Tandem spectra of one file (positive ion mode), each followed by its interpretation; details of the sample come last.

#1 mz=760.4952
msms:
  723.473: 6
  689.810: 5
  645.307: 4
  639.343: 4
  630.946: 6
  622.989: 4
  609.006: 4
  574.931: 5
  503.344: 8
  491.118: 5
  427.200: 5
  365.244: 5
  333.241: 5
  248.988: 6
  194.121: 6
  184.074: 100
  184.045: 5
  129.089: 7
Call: Level 4: C43H71NO8P+. Observed at 4.7 min.
Peaks:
- m/z 129.089 C7H13O2+
- m/z 333.241 C21H33O3+
- m/z 427.200 C25H32O4P+

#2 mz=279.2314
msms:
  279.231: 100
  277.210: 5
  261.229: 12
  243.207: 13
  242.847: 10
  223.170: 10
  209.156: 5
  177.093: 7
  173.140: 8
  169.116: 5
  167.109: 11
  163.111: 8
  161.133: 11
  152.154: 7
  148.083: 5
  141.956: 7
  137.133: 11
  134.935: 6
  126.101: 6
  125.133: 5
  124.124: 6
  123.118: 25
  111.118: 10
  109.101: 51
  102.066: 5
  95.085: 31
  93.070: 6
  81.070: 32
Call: Composition C18H31O2+; not identified further. Observed at 5.0 min.
Peaks:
- m/z 81.070 C6H9+
- m/z 93.070 C7H9+
- m/z 95.085 C7H11+
- m/z 109.101 C8H13+
- m/z 111.118 C8H15+
- m/z 123.118 C9H15+
- m/z 125.133 C9H17+
- m/z 137.133 C10H17+
- m/z 161.133 C12H17+
- m/z 163.111 C11H15O+
- m/z 167.109 C10H15O2+
- m/z 223.170 C14H23O2+ loss of C4H8
- m/z 279.231 C18H31O2+ (precursor)

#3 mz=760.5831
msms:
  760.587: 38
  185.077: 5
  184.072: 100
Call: Fragments are those of a phosphatidylcholine. Mass fits PC 34:1, C42H82NO8P, as [M+H]+. Observed at 5.1 min.
Peaks:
- m/z 184.072 C5H15NO4P+
- m/z 760.587 C42H83NO8P+ (precursor)

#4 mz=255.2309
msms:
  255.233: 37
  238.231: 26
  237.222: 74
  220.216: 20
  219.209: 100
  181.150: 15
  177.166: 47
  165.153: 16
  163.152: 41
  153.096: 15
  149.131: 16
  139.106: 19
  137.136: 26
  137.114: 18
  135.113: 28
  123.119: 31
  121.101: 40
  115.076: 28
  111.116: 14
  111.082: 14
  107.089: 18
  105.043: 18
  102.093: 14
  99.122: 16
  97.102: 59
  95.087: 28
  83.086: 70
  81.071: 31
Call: Composition C16H31O2+; not identified further. Observed at 5.2 min.
Peaks:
- m/z 81.071 C6H9+
- m/z 83.086 C6H11+
- m/z 95.087 C7H11+
- m/z 97.102 C7H13+
- m/z 111.082 C7H11O+
- m/z 111.116 C8H15+
- m/z 115.076 C6H11O2+
- m/z 121.101 C9H13+
- m/z 177.166 C13H21+ loss of C3H10O2
- m/z 219.209 C16H27+ loss of 2 H2O
- m/z 237.222 C16H29O+ loss of H2O
- m/z 255.233 C16H31O2+ (precursor)
Candidates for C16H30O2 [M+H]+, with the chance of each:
- 5-hexadecanolide, CCCCCCCCCCCC1CCCC(=O)O1: 0.14
- other: 0.86

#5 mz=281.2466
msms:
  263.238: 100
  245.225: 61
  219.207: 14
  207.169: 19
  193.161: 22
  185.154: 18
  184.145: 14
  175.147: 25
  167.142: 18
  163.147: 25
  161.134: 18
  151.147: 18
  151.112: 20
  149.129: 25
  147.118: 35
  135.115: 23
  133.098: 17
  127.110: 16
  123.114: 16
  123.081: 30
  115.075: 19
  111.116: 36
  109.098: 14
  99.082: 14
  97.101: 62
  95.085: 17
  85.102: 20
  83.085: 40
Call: Composition C18H33O2+; not identified further. Likely class: Fatty Acyls. Observed at 5.3 min.
Peaks:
- m/z 83.085 C6H11+
- m/z 85.102 C6H13+
- m/z 95.085 C7H11+
- m/z 97.101 C7H13+
- m/z 99.082 C6H11O+
- m/z 111.116 C8H15+
- m/z 115.075 C6H11O2+
- m/z 123.081 C8H11O+
- m/z 127.110 C8H15O+
- m/z 135.115 C10H15+
- m/z 147.118 C11H15+
- m/z 151.112 C10H15O+
- m/z 151.147 C11H19+
- m/z 163.147 C12H19+
- m/z 167.142 C11H19O+
- m/z 185.154 C11H21O2+ loss of C7H12
- m/z 193.161 C13H21O+ loss of C5H12O
- m/z 245.225 C18H29+ loss of 2 H2O
- m/z 263.238 C18H31O+ loss of H2O

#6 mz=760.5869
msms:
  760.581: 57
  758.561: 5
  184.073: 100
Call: Level 3: PC 34:1 | C42H82NO8P | [M+H]+. Sum composition; the individual chains are not resolved. Observed at 5.6 min.
Peaks:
- m/z 184.073 C5H15NO4P+
- m/z 760.581 C42H83NO8P+ (precursor)

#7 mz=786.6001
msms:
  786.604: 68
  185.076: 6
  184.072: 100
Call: PC 36:2, C44H84NO8P, [M+H]+; phosphatidylcholine by its class-specific fragments. Observed at 5.6 min.
Peaks:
- m/z 184.072 C5H15NO4P+
- m/z 786.604 C44H85NO8P+ (precursor)

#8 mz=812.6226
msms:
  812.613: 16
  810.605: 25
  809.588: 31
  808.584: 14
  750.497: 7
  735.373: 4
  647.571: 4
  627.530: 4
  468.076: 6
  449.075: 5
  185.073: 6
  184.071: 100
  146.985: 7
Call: Likely formula C46H86NO8P ([M+H]+, ion C46H87NO8P+). Observed at 5.8 min.
Peaks:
- m/z 146.985 C4H4O4P+
- m/z 184.071 C5H15NO4P+
- m/z 627.530 C41H71O4+
- m/z 812.613 C46H87NO8P+ (precursor)

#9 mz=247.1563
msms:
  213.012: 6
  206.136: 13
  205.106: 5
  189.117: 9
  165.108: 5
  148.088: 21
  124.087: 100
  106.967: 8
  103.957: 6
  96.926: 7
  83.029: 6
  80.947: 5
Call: Not annotated. Observed at 6.5 min.

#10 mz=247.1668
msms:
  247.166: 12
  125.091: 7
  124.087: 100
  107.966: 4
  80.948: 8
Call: Composition C12H19N6+; not identified further. Observed at 6.6 min.
Peaks:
- m/z 124.087 C6H10N3+
- m/z 247.166 C12H19N6+ (precursor)

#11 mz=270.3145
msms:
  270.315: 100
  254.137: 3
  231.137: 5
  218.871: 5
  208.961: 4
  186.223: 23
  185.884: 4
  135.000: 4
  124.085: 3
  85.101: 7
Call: Composition C18H40N+; not identified further. Observed at 7.5 min.
Peaks:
- m/z 85.101 C6H13+
- m/z 186.223 C12H28N+ loss of C6H12
- m/z 270.315 C18H40N+ (precursor)

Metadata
Organism or sample type: Homo sapiens
Acquired on: maXis
Preparation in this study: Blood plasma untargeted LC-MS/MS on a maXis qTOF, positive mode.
Sample metadata: treatment: probe drugs (omeprazole, dextromethorphan, caffeine, midazolam); material: blood plasma; method: LC-MS/MS positive mode maXis; clinical group: after antibiotics; time: 060 min after dosing
Data set: INN - Drug Metabolism Blood
